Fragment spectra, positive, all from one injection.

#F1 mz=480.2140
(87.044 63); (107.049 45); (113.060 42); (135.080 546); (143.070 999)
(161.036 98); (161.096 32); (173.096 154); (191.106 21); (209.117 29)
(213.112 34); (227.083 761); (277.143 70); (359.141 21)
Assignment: Ion C25H35ClNO6+, likely [M+NH4]+ of C25H31ClO6; structure open. Class: Benzene and substituted derivatives. Confidence 0.97. Retention 4.9 min.
Fragment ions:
  m/z 87.044 C4H7O2+
  m/z 107.049 C7H7O+
  m/z 113.060 C6H9O2+
  m/z 135.080 C9H11O+
  m/z 143.070 C7H11O3+
  m/z 161.036 C7H10ClO2+
  m/z 173.096 C12H13O+
  m/z 227.083 C12H16ClO2+
  m/z 277.143 C16H21O4+
Chance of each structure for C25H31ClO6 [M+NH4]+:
  C=C(C)C(=O)OCC(O)COc1ccc(C(C)(C)c2ccc(OCC(O)CCl)cc2)cc1 (in silico) (0.19)
  CC=CC(=O)OCC(O)COc1ccc(C(C)(C)c2ccc(OCC(O)CCl)cc2)cc1 (in silico) (0.04)
  other (0.77)

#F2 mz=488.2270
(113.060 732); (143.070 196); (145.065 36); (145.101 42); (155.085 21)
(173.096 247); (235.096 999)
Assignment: Ion C26H34NO8+, likely [M+NH4]+ of C26H30O8; structure open. Class: Benzene and substituted derivatives. Confidence 0.99. Retention 4.8 min.
Fragment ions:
  m/z 113.060 C6H9O2+
  m/z 143.070 C7H11O3+
  m/z 145.101 C11H13+
  m/z 173.096 C12H13O+
  m/z 235.096 C13H15O4+
Chance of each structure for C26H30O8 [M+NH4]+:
  C=C(C)C(=O)OCC(O)COc1ccc(C(C)(C)c2ccc(OCC3COC(=O)O3)cc2)cc1 (in silico) (0.22)
  other (0.78)

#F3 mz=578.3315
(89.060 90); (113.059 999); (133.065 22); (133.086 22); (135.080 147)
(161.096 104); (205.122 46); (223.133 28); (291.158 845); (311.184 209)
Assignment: Ion C31H48NO9+, likely [M+NH4]+ of C31H44O9; structure open. Class: Benzene and substituted derivatives. Confidence 0.94. Retention 4.9 min.
Fragment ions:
  m/z 113.059 C6H9O2+
  m/z 135.080 C9H11O+
  m/z 161.096 C11H13O+
  m/z 205.122 C13H17O2+
  m/z 291.158 C17H23O4+
  m/z 311.184 C17H27O5+
Chance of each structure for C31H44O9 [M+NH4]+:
  C=C(C)C(=O)OCCOCCOc1ccc(C(C)(C)c2ccc(OCCOCCOCCOCCO)cc2)cc1 (in silico) (0.19)
  other (0.81)

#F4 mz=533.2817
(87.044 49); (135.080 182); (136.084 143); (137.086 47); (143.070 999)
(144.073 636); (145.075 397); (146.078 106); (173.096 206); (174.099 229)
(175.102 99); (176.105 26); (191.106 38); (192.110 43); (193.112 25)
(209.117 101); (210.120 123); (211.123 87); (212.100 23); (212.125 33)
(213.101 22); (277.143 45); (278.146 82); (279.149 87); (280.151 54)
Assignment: Unknown. Retention 5.1 min.

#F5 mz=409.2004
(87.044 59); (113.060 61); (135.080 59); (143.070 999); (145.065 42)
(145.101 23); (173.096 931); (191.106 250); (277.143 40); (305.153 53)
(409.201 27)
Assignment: Best ion formula, uncertain: C25H29O5+. Confidence 0.80. Retention 4.9 min.
Fragment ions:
  m/z 87.044 C4H7O2+
  m/z 113.060 C6H9O2+
  m/z 135.080 C9H11O+
  m/z 143.070 C7H11O3+
  m/z 145.065 C10H9O+
  m/z 173.096 C12H13O+
  m/z 191.106 C12H15O2+
  m/z 277.143 C16H21O4+
  m/z 305.153 C21H21O2+
  m/z 409.201 C25H29O5+ precursor
Chance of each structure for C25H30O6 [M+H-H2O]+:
  C=C(C)C(=O)OCC(O)COc1ccc(C(C)(C)c2ccc(OCC3CO3)cc2)cc1 (0.10)
  other (0.90)

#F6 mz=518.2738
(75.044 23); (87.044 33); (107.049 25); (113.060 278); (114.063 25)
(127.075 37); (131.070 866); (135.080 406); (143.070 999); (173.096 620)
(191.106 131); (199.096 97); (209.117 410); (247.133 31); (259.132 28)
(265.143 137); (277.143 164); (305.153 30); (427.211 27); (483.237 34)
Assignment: Ion C28H40NO8+, likely [M+NH4]+ of C28H36O8; structure open. Class: Benzene and substituted derivatives. Confidence 1.00. Retention 4.9 min.
Fragment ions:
  m/z 113.060 C6H9O2+
  m/z 131.070 C6H11O3+
  m/z 135.080 C9H11O+
  m/z 143.070 C7H11O3+
  m/z 173.096 C12H13O+
  m/z 191.106 C12H15O2+
  m/z 199.096 C10H15O4+
  m/z 209.117 C12H17O3+
  m/z 265.143 C15H21O4+
  m/z 277.143 C16H21O4+
Chance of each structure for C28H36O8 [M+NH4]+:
  C=C(C)C(=O)OCC(O)COc1ccc(C(C)(C)c2ccc(OCC(O)COC(=O)CC)cc2)cc1 (in silico) (0.19)
  C=CC(O)OCC(O)COc1ccc(C(C)(C)c2ccc(OCC(O)COC3OC3C=C)cc2)cc1 (0.04)
  other (0.77)

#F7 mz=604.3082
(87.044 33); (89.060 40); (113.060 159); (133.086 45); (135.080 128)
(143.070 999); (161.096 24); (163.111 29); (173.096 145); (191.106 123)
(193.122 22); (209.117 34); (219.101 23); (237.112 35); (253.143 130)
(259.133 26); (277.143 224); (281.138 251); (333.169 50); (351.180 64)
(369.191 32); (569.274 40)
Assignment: Ion C32H46NO10+, likely [M+NH4]+ of C32H42O10; structure open. Confidence 0.95. Retention 4.8 min.
Fragment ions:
  m/z 89.060 C4H9O2+
  m/z 113.060 C6H9O2+
  m/z 133.086 C6H13O3+
  m/z 135.080 C9H11O+
  m/z 143.070 C7H11O3+
  m/z 173.096 C12H13O+
  m/z 191.106 C12H15O2+
  m/z 253.143 C14H21O4+
  m/z 277.143 C16H21O4+
  m/z 281.138 C15H21O5+
  m/z 333.169 C19H25O5+
  m/z 351.180 C19H27O6+
  m/z 569.274 C32H41O9+ (loss of H2O + NH3)
Chance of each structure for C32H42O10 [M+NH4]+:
  C=C(C)C(=O)OCC(O)COCC(O)COc1ccc(C(C)(C)c2ccc(OCC(O)COC(=O)C(=C)C)cc2)cc1 (in silico) (0.16)
  other (0.84)

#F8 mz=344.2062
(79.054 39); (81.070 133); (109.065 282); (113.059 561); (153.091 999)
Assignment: Composition C17H30NO6+; not identified further. Confidence 0.99. Retention 4.7 min.
Fragment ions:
  m/z 81.070 C6H9+
  m/z 109.065 C7H9O+
  m/z 113.059 C6H9O2+
  m/z 153.091 C9H13O2+

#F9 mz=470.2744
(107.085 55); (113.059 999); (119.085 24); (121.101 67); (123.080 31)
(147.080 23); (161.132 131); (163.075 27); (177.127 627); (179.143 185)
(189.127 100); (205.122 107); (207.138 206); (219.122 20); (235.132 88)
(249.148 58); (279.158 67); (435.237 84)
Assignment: Ion C24H40NO8+, likely [M+NH4]+ of C24H36O8; structure open. Confidence 0.95. Retention 4.9 min.
Fragment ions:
  m/z 107.085 C8H11+
  m/z 113.059 C6H9O2+
  m/z 121.101 C9H13+
  m/z 161.132 C12H17+
  m/z 177.127 C12H17O+
  m/z 179.143 C12H19O+
  m/z 189.127 C13H17O+
  m/z 205.122 C13H17O2+
  m/z 207.138 C13H19O2+
  m/z 235.132 C14H19O3+
  m/z 249.148 C15H21O3+
  m/z 279.158 C16H23O4+
  m/z 435.237 C24H35O7+ (loss of H2O + NH3)

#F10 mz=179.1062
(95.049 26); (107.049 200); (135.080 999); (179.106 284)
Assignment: Composition C11H15O2+; not identified further. Confidence 0.99. Retention 4.9 min.
Fragment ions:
  m/z 107.049 C7H7O+ (loss of C4H8O)
  m/z 135.080 C9H11O+ (loss of C2H4O)
  m/z 179.106 C11H15O2+ precursor
Chance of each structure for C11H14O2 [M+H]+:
  3-(4-hydroxyphenyl)-3-methylbutanal, CC(C)(CC=O)c1ccc(O)cc1 (0.21)
  2,4,4-trimethyl-1,3-benzodioxine, CC1Oc2ccccc2C(C)(C)O1 (0.03)
  other (0.76)

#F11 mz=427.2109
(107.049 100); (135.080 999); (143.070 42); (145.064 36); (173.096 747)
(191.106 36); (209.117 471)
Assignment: Composition C25H31O6+; not identified further. Class: Benzene and substituted derivatives. Confidence 0.98. Retention 5.1 min.
Fragment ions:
  m/z 107.049 C7H7O+
  m/z 135.080 C9H11O+
  m/z 143.070 C7H11O3+
  m/z 173.096 C12H13O+
  m/z 209.117 C12H17O3+

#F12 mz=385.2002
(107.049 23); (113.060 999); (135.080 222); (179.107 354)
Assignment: Ion C23H29O5+, likely [M+H]+ of C23H28O5; structure open. Class: Benzene and substituted derivatives. Confidence 0.99. Retention 5.0 min.
Fragment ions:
  m/z 113.060 C6H9O2+
  m/z 135.080 C9H11O+
  m/z 179.107 C11H15O2+
Chance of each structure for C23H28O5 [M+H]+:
  C=C(C)C(=O)OCCOc1ccc(C(C)(C)c2ccc(OCCO)cc2)cc1 (in silico) (0.19)
  other (0.81)

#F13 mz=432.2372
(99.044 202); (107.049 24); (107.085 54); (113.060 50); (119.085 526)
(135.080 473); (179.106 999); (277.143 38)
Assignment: Ion C24H34NO6+, likely [M+NH4]+ of C24H30O6; structure open. Confidence 0.95. Retention 4.7 min.
Fragment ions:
  m/z 99.044 C5H7O2+
  m/z 107.085 C8H11+
  m/z 113.060 C6H9O2+
  m/z 119.085 C9H11+
  m/z 135.080 C9H11O+
  m/z 179.106 C11H15O2+

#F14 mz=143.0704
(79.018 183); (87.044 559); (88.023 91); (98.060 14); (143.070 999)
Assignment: Composition C7H11O3+; not identified further. May be an in-source fragment. Confidence 1.00. Retention 5.0 min.
Fragment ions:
  m/z 79.018 C5H3O+ (loss of C2H8O2)
  m/z 87.044 C4H7O2+ (loss of C3H4O)
  m/z 143.070 C7H11O3+ precursor

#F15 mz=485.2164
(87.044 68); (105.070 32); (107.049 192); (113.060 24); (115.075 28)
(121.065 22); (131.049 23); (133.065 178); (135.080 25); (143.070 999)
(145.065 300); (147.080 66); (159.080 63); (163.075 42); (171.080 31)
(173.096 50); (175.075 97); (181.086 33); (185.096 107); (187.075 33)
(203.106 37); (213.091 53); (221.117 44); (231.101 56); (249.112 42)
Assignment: Composition C27H33O8+; not identified further. Class: Benzene and substituted derivatives. Confidence 0.98. Retention 4.8 min.
Fragment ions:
  m/z 87.044 C4H7O2+
  m/z 107.049 C7H7O+
  m/z 133.065 C9H9O+
  m/z 143.070 C7H11O3+
  m/z 145.065 C10H9O+
  m/z 147.080 C10H11O+
  m/z 159.080 C11H11O+
  m/z 163.075 C10H11O2+
  m/z 173.096 C12H13O+
  m/z 175.075 C11H11O2+
  m/z 185.096 C13H13O+
  m/z 213.091 C14H13O2+
  m/z 221.117 C13H17O3+
  m/z 231.101 C14H15O3+
  m/z 249.112 C14H17O4+

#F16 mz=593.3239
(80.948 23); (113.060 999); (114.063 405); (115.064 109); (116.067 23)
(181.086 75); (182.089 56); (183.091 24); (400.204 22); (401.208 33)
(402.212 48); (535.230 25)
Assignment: Unassigned. Retention 5.0 min.

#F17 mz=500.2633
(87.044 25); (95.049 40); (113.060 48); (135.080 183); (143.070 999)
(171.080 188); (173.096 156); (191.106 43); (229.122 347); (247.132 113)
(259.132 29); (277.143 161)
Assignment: Ion C28H38NO7+, likely [M+NH4]+ of C28H34O7; structure open. Class: Benzene and substituted derivatives. Confidence 0.99. Retention 4.8 min.
Fragment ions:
  m/z 95.049 C6H7O+
  m/z 113.060 C6H9O2+
  m/z 135.080 C9H11O+
  m/z 143.070 C7H11O3+
  m/z 171.080 C12H11O+
  m/z 173.096 C12H13O+
  m/z 191.106 C12H15O2+
  m/z 229.122 C15H17O2+
  m/z 247.132 C15H19O3+
  m/z 277.143 C16H21O4+

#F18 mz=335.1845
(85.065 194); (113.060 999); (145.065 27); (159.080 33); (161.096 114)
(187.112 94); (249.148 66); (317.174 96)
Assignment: Composition C19H27O5+; not identified further. Confidence 0.98. Retention 4.8 min.
Fragment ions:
  m/z 85.065 C5H9O+
  m/z 113.060 C6H9O2+
  m/z 161.096 C11H13O+
  m/z 187.112 C13H15O+
  m/z 249.148 C15H21O3+ (loss of C4H6O2)
  m/z 317.174 C19H25O4+ (loss of H2O)

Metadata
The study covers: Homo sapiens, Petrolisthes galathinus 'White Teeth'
Mass spectrometer: Q Exactive
Method: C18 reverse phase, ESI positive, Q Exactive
Extract: methanol-water (1:1)
Title: phase2 1000 teeth
